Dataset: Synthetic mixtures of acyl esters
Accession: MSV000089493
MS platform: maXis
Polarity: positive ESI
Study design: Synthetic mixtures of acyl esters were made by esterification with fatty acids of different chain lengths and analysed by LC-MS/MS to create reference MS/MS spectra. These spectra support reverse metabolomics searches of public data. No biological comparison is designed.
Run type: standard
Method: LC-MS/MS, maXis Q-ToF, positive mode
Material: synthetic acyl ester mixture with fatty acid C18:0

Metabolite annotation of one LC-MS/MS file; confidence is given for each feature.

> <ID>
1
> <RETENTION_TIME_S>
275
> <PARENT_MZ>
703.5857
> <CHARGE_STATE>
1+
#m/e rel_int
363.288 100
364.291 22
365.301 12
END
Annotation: Likely formula C21H40O3 ([2M+Na]+, ion C42H80NaO6+). Likely class: Fatty Acyls. Another ion of the same compound would help confirm this. (p = 0.91).
Assigned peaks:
  365.301 C21H42NaO3+

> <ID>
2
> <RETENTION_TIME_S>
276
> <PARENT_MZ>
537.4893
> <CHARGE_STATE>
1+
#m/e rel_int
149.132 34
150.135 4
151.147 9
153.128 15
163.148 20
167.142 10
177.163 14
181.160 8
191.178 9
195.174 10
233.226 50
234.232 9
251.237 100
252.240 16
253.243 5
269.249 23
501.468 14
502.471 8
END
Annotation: Ion formula C34H65O4+; adduct and structure open. Likely class: Fatty Acyls. (p = 1.00).
Assigned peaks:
  149.132 C11H17+
  151.147 C11H19+
  153.128 C10H17O+
  163.148 C12H19+
  167.142 C11H19O+
  195.174 C13H23O+
  233.226 C17H29+
  251.237 C17H31O+
  501.468 C34H61O2+ (2 H2O lost)

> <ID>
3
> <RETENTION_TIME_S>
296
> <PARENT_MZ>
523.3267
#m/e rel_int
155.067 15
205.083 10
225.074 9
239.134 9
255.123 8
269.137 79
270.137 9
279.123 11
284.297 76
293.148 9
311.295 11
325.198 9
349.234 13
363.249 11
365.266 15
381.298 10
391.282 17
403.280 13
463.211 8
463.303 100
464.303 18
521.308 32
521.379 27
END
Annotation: Unassigned.

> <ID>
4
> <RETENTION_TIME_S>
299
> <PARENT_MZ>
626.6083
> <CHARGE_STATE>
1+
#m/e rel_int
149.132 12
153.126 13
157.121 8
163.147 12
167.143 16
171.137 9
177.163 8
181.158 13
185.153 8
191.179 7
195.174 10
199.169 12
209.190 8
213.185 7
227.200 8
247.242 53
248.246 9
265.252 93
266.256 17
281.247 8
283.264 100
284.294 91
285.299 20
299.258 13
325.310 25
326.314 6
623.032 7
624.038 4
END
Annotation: Ion formula C39H80NO4+; adduct and structure open. Likely class: Fatty Acyls. (p = 0.98).
Assigned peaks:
  149.132 C11H17+
  153.126 C10H17O+
  157.121 C9H17O2+
  163.147 C12H19+
  167.143 C11H19O+
  171.137 C10H19O2+
  177.163 C13H21+
  181.158 C12H21O+
  185.153 C11H21O2+
  191.179 C14H23+
  195.174 C13H23O+
  199.169 C12H23O2+
  209.190 C14H25O+
  213.185 C13H25O2+
  227.200 C14H27O2+
  247.242 C18H31+
  265.252 C18H33O+
  281.247 C18H33O2+
  283.264 C18H35O2+
  284.294 C18H38NO+
  299.258 C18H35O3+
  325.310 C21H41O2+

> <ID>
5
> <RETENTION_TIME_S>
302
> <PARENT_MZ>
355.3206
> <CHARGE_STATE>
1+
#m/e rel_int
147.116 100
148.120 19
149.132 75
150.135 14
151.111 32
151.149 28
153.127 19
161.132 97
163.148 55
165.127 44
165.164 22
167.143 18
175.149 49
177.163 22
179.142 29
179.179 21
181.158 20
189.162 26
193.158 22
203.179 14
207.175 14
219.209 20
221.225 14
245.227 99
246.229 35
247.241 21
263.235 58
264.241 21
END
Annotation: Likely formula C22H42O3 ([M+H]+, ion C22H43O3+). Likely class: Fatty Acyls. (p = 0.98).
Assigned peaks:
  147.116 C11H15+
  149.132 C11H17+
  151.111 C10H15O+
  151.149 C11H19+
  153.127 C10H17O+
  161.132 C12H17+ (C10H26O3 lost)
  163.148 C12H19+ (C10H24O3 lost)
  165.127 C11H17O+ (C11H26O2 lost)
  165.164 C12H21+ (C10H22O3 lost)
  167.143 C11H19O+ (C11H24O2 lost)
  175.149 C13H19+ (C9H24O3 lost)
  177.163 C13H21+ (C9H22O3 lost)
  179.142 C12H19O+ (C10H24O2 lost)
  179.179 C13H23+ (C9H20O3 lost)
  193.158 C13H21O+ (C9H22O2 lost)
